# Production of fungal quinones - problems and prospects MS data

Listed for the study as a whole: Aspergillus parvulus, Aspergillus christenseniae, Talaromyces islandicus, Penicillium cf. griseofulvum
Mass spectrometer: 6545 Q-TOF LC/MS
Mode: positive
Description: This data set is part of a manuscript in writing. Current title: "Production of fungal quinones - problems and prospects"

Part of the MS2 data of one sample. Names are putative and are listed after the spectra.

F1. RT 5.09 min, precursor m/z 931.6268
412.2858=2.6
430.2970=11.7 [C29H38N2O+•]
448.3054=12.1 [C26H42NO5+]
466.3168=34.3
644.1245=1.9
931.6255=100.0 [C52H87N2O12+ (precursor)]
F2. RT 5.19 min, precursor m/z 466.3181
337.2540=16.1
412.2837=100.0 [C26H38NO3+]
413.2894=4.4
430.2946=97.6 [C26H40NO4+]
431.2969=9.1
448.3060=40.4 [C26H42NO5+]
466.3155=23.0 [C26H44NO6+ (precursor)]
F3. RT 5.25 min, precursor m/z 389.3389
42.0327=4.4 [C2H4N+]
43.0169=11.0 [C2H3O+]
43.0533=4.0 [C3H7+]
44.0490=10.8 [C2H6N+]
55.0535=12.2 [C4H7+]
56.0484=5.5 [C3H6N+]
57.0691=8.7 [C4H9+]
60.0441=100.0 [C2H6NO+]
67.0533=7.6 [C5H7+]
69.0691=12.8 [C5H9+]
70.0284=31.1 [C3H4NO+]
71.0852=4.5 [C5H11+]
81.0697=17.5 [C6H9+]
87.0552=7.0 [C3H7N2O+]
88.0385=23.7 [C3H6NO2+]
95.0854=6.9 [C7H11+]
119.0837=6.0
294.2776=4.3 [C19H36NO+]
F4. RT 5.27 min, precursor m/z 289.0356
43.0169=12.8 [C2H3O+]
53.0015=12.0 [C3HO+]
67.0170=28.3 [C4H3O+]
77.0385=5.7 [C6H5+]
95.0125=10.4 [C5H3O2+]
102.0458=4.9
103.0183=19.0
103.0527=5.8
109.0293=7.6
115.0540=6.4
123.0078=9.9
131.0123=6.9
131.0489=8.5
137.0228=36.3 [C7H5O3+]
151.0030=6.3
159.0085=4.5
159.0442=17.4 [C10H7O2+]
175.0049=4.0
185.0200=4.2
187.0382=54.4 [C11H7O3+]
199.0408=4.6
201.0163=11.5
215.0343=15.7 [C12H7O4+]
227.0333=11.7 [C13H7O4+]
243.0290=100.0 [C13H7O5+]
271.0240=10.0
F5. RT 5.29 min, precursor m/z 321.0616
67.0170=10.7 [C4H3O+]
103.0171=9.4
137.0228=24.1 [C7H5O3+]
159.0453=6.8
171.0448=8.2
187.0387=21.9 [C11H7O3+]
215.0338=13.6 [C12H7O4+]
227.0340=4.5 [C13H7O4+]
243.0291=100.0 [C13H7O5+]
271.0236=83.1
F6. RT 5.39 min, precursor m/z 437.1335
165.0152=2.3 [C6H6NaO4+]
198.0529=11.0
208.0756=4.3 [C14H10NO+]
245.0669=6.8 [C14H10N2NaO+]
277.0944=7.6
281.1000=4.7
288.0430=2.1
293.1249=12.4 [C16H18N2NaO2+]
295.1049=45.0
298.9854=3.9
299.1256=6.0
300.1324=2.7
335.2071=2.0
337.1140=5.7 [C17H18N2NaO4+]
359.8011=2.8
365.1483=5.7
391.1229=4.4 [C20H20N2NaO5+]
405.1037=11.0 [C20H18N2NaO6+]
405.2172=4.0
419.1168=2.1
437.1304=100.0 [C21H22N2NaO7+ (precursor)]
F7. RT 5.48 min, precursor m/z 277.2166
57.0328=22.7 [C3H5O+]
81.0702=22.4 [C6H9+]
83.0863=15.3 [C6H11+]
93.0692=30.0 [C7H9+]
95.0851=9.5 [C7H11+]
117.0716=6.2
121.0646=6.8 [C8H9O+]
121.1041=8.4
135.1163=12.2 [C10H15+]
147.1193=10.9
149.1324=57.2 [C11H17+]
163.1472=4.0 [C12H19+]
169.1583=7.2 [C11H21O+]
172.0955=3.2
175.1100=14.1 [C12H15O+]
195.9100=17.2
197.1531=4.2 [C12H21O2+]
231.2115=5.4
233.0598=15.3
241.1938=3.4 [C18H25+]
241.9597=6.9
249.1243=3.5
277.2154=100.0 [C18H29O2+ (precursor)]
F8. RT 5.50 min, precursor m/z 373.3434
43.0170=73.5 [C2H3O+]
43.0536=32.6 [C3H7+]
55.0174=10.5 [C3H3O+]
55.0536=100.0 [C4H7+]
56.0477=16.2
57.0692=15.2 [C4H9+]
60.0440=8.8 [C2H6NO+]
67.0532=21.9 [C5H7+]
69.0341=9.4 [C4H5O+]
69.0690=69.0 [C5H9+]
70.0646=13.4 [C4H8N+]
71.0474=11.9
71.0853=36.4 [C5H11+]
72.0804=20.1 [C4H10N+]
79.0542=40.7 [C6H7+]
81.0698=67.0 [C6H9+]
82.0642=16.7 [C5H8N+]
83.0853=15.6 [C6H11+]
84.0435=10.5 [C4H6NO+]
84.0811=17.6 [C5H10N+]
85.0286=9.2 [C4H5O2+]
87.0545=22.3 [C3H7N2O+]
88.0387=20.3 [C3H6NO2+]
93.0696=19.7 [C7H9+]
95.0847=43.5 [C7H11+]
97.0997=14.7
107.0837=14.5
109.0995=22.0
110.0972=11.7
121.1007=23.4 [C9H13+]
123.1152=19.5
135.0801=14.0 [C9H11O+]
137.1319=10.5 [C10H17+]
278.2838=34.4 [C19H36N+]
292.3003=24.5 [C20H38N+]
296.2935=13.8 [C19H38NO+]
F9. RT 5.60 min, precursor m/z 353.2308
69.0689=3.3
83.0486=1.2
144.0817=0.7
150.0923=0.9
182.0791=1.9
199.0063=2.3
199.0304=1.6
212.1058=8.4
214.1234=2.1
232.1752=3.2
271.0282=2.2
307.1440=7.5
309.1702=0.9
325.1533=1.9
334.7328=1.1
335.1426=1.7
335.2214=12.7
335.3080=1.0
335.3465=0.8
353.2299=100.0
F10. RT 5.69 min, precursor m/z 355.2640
79.0537=6.8 [C6H7+]
81.0697=19.3 [C6H9+]
93.0690=20.8 [C7H9+]
95.0849=6.7 [C7H11+]
97.1011=7.8 [C7H13+]
99.0436=8.3 [C5H7O2+]
105.0696=15.3 [C8H9+]
107.0848=16.7 [C8H11+]
119.0853=12.0 [C9H11+]
133.1001=8.0 [C10H13+]
135.1165=8.5 [C10H15+]
145.1007=13.4 [C11H13+]
147.1162=19.9 [C11H15+]
154.0471=5.9
159.1162=23.1 [C12H15+]
161.1323=12.0 [C12H17+]
169.1018=7.5
175.1103=5.6 [C12H15O+]
175.1470=20.6 [C13H19+]
179.1068=5.7 [C11H15O2+]
187.1505=12.0
199.1475=18.2 [C15H19+]
201.1630=8.9 [C15H21+]
209.1316=19.8 [C16H17+]
213.1644=17.1
221.1545=18.2
227.1417=5.6 [C16H19O+]
227.1789=19.0 [C17H23+]
241.1931=6.3 [C18H25+]
245.1532=10.2 [C16H21O2+]
247.1697=11.3 [C16H23O2+]
259.1705=6.4
261.1859=9.8
287.2001=5.8 [C19H27O2+]
319.2428=8.7 [C24H31+]
355.2626=100.0 [C24H35O2+ (precursor)]
F11. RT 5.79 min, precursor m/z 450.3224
76.0387=14.6 [C2H6NO2+]
158.0801=6.8 [C7H12NO3+]
161.1317=6.7 [C12H17+]
238.1433=6.1 [C13H20NO3+]
309.1217=12.3
321.2584=11.0 [C24H33+]
339.2689=26.1 [C24H35O+]
414.2992=100.0 [C26H40NO3+]
F12. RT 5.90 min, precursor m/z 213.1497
55.0172=5.6 [C3H3O+]
55.0532=32.8 [C4H7+]
57.0323=15.7 [C3H5O+]
81.0697=21.3 [C6H9+]
83.0861=5.7 [C6H11+]
85.0275=22.6 [C4H5O2+]
93.0694=16.3 [C7H9+]
95.0865=11.3
97.0996=10.9
99.0438=16.7 [C5H7O2+]
101.0219=53.4 [C4H5O3+]
105.0723=13.3
107.0843=28.8 [C8H11+]
111.0440=10.6 [C6H7O2+]
119.0844=21.1 [C9H11+]
121.0643=73.0
121.1012=23.0 [C9H13+]
126.9696=24.7
133.1014=14.2 [C10H13+]
135.0804=62.1 [C9H11O+]
135.1167=100.0 [C10H15+]
137.0943=11.1
137.9624=29.3
139.0755=26.6 [C8H11O2+]
154.9753=8.4
159.1171=43.4 [C12H15+]
167.1414=24.9 [C11H19O+]
172.9761=8.0
177.1282=27.8
181.9858=18.2
193.1218=15.2
195.1387=37.5
213.1479=17.6 [C12H21O3+ (precursor)]
F13. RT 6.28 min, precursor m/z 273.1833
71.0850=53.6 [C5H11+]
93.0692=32.1 [C7H9+]
194.9608=24.7
269.0079=13.1
273.1811=100.0 [C16H26NaO2+ (precursor)]
F14. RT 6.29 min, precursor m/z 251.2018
41.0385=23.0 [C3H5+]
43.0169=91.7 [C2H3O+]
55.0536=100.0 [C4H7+]
65.0364=14.8
67.0532=42.7 [C5H7+]
69.0716=4.7
71.0484=27.5 [C4H7O+]
77.0383=21.8 [C6H5+]
81.0699=48.3 [C6H9+]
91.0534=18.2 [C7H7+]
93.0690=62.6 [C7H9+]
95.0850=9.7 [C7H11+]
105.0697=12.3 [C8H9+]
107.0847=26.6 [C8H11+]
109.0633=51.8 [C7H9O+]
109.0995=28.5
119.0864=40.1
120.0917=57.2
120.1332=7.1
121.0974=14.7
122.9519=11.7
133.1000=21.6 [C10H13+]
135.1157=15.2 [C10H15+]
159.1158=43.7
170.1101=16.9
178.0722=19.5
182.9148=8.8
211.0596=10.8
F15. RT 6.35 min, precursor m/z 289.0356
43.0167=19.8 [C2H3O+]
55.0406=9.0
57.0691=12.9
65.0378=9.4
67.0169=29.7 [C4H3O+]
75.0223=11.1
77.0391=8.5 [C6H5+]
81.0342=4.6
85.0286=16.1
87.0225=36.0
91.0169=7.4
91.0531=15.3
93.0333=7.9 [C6H5O+]
95.0128=9.5 [C5H3O2+]
102.0447=7.6
103.0178=48.5
103.0536=34.2
109.0272=15.0 [C6H5O2+]
119.0485=5.1
123.0066=27.0
131.0122=8.2
131.0482=10.9
137.0230=92.0 [C7H5O3+]
143.0473=10.0
145.0294=7.9
147.0085=5.7
158.0363=5.7
159.0438=32.2 [C10H7O2+]
187.0381=100.0 [C11H7O3+]
199.0381=5.9 [C12H7O3+]
201.0194=31.9
215.0346=44.1
227.0322=22.0 [C13H7O4+]
243.0295=93.9
271.0231=31.2
272.0309=8.4
F16. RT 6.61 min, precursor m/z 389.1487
57.0322=5.3 [C3H5O+]
60.0435=21.8 [C2H6NO+]
88.0377=24.4
95.0869=6.9
133.0629=17.2 [C7H10NaO+]
154.1844=6.6
172.0368=12.4 [C8H7NNaO2+]
214.0470=39.4 [C10H9NNaO3+]
227.1251=15.0
229.0859=3.8 [C14H13O3+]
265.1024=3.0
275.1132=23.8 [C16H16N2NaO+]
279.0683=10.7
291.0793=9.2
305.1243=15.1 [C17H18N2NaO2+]
334.8864=29.4
346.1283=27.0
347.9852=6.3
348.9307=2.2
371.1322=9.4
372.0048=6.2
389.1475=100.0 [C21H22N2NaO4+ (precursor)]
F17. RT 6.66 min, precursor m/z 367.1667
70.0641=4.1 [C4H8N+]
98.0591=9.5 [C5H8NO+]
125.0233=5.2 [C6H5O3+]
140.0697=5.5 [C7H10NO2+]
148.0753=18.0 [C9H10NO+]
160.0759=100.0 [C10H10NO+]
162.0901=4.2 [C10H12NO+]
182.0806=20.7 [C9H12NO3+]
184.0760=8.1 [C12H10NO+]
190.0859=8.2 [C11H12NO2+]
197.0840=6.9
198.0912=6.0 [C13H12NO+]
210.0918=5.9 [C14H12NO+]
211.0993=4.2
212.1058=7.8 [C14H14NO+]
214.1232=4.3 [C14H16NO+]
226.1216=17.1 [C15H16NO+]
247.0982=4.3
262.1229=5.1 [C18H16NO+]
265.1328=5.0 [C17H17N2O+]
279.1504=11.2
290.0823=4.3
306.1343=4.1
307.1440=6.7 [C19H19N2O2+]
F18. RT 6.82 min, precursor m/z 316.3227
41.0381=22.4 [C3H5+]
42.0331=15.1 [C2H4N+]
43.0535=100.0 [C3H7+]
44.0490=29.2 [C2H6N+]
45.0327=11.7 [C2H5O+]
57.0694=94.3 [C4H9+]
70.0645=90.5 [C4H8N+]
71.0854=18.1 [C5H11+]
88.0754=61.7 [C4H10NO+]
102.0910=9.2 [C5H12NO+]
106.0855=18.2 [C4H12NO2+]

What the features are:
F1 (931.6268): Ion formula C52H87N2O12+; adduct and structure open. Class: Steroids and steroid derivatives.
F2 (466.3181): glycocholic acid, C26H43NO6, [M+H]+, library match (level 2). SMILES CC(CCC(=O)NCC(=O)O)C1CCC2C3C(O)CC4CC(O)CCC4(C)C3CC(O)C12C. (Lipids and lipid-like molecules > Steroids and steroid derivatives)
F3 (389.3389): Likely formula C21H44N2O4 ([M+H]+, ion C21H45N2O4+).
F4 (289.0356): Ion formula C14H9O7+; adduct and structure open.
F5 (321.0616): Likely formula C15H12O8 ([M+H]+, ion C15H13O8+).
F6 (437.1335): Likely formula C21H22N2O7 ([M+Na]+, ion C21H22N2NaO7+).
F7 (277.2166): Ion formula C18H29O2+; adduct and structure open.
F8 (373.3434): Likely formula C21H44N2O3 ([M+H]+, ion C21H45N2O3+). Class: Fatty Acyls.
F9 (353.2308): No confident match or formula.
F10 (355.2640): Ion formula C24H35O2+; adduct and structure open. Class: Steroids and steroid derivatives.
F11 (450.3224): Tentative: Glycoursodeoxycholic acid (C26H43NO5, [M+H]+), CC(CCC(=O)NCC(=O)O)C1CCC2C3C(O)CC4CC(O)CCC4(C)C3CCC12C, or a close isomer. Alternative with the same formula: glycodeoxycholic acid (CC(CCC(=O)NCC(=O)O)C1CCC2C3CCC4CC(O)CCC4(C)C3CC(O)C12C).
F12 (213.1497): Ion formula C12H21O3+; adduct and structure open.
F13 (273.1833): Likely formula C16H26O2 ([M+Na]+, ion C16H26NaO2+). This ion alone may not settle the call.
F14 (251.2018): Likely formula C16H26O2 ([M+H]+, ion C16H27O2+).
Ranked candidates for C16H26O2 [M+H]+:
  Sclareolide, CC1(C)CCCC2(C)C1CCC1(C)OC(=O)CC12 (0.48)
  not listed (0.52)
F15 (289.0356): Likely formula C14H8O7 ([M+H]+, ion C14H9O7+).
Ranked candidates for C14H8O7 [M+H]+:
  Cc1cc(=O)c2c(O)c3c(=O)oc(C(=O)O)cc3cc2o1 (in silico) (0.10)
  O=C(O)c1c(O)c(O)cc2oc3cccc(O)c3c(=O)c12 (in silico) (0.03)
  not listed (0.87)
F16 (389.1487): Likely formula C21H22N2O4 ([M+Na]+, ion C21H22N2NaO4+). Class: Isoindoles and derivatives. This ion alone may not settle the call.
F17 (367.1667): Likely formula C21H22N2O4 ([M+H]+, ion C21H23N2O4+).
Ranked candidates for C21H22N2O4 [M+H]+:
  Speradine a, CC(=O)C1=C(O)C2C3C4C(=O)N(C)c5cccc(c54)CC3C(C)(C)N2C1=O (0.42)
  not listed (0.58)
F18 (316.3227): Likely formula C19H41NO2 ([M+H]+, ion C19H42NO2+). Class: Organonitrogen compounds.
Ranked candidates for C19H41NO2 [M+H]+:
  2-[2-hydroxyethyl(pentadecyl)amino]ethanol, CCCCCCCCCCCCCCCN(CCO)CCO (0.44)
  2-[2-hydroxyethyl(13-methyltetradecyl)amino]ethanol, CC(C)CCCCCCCCCCCCN(CCO)CCO (0.04)
  not listed (0.52)
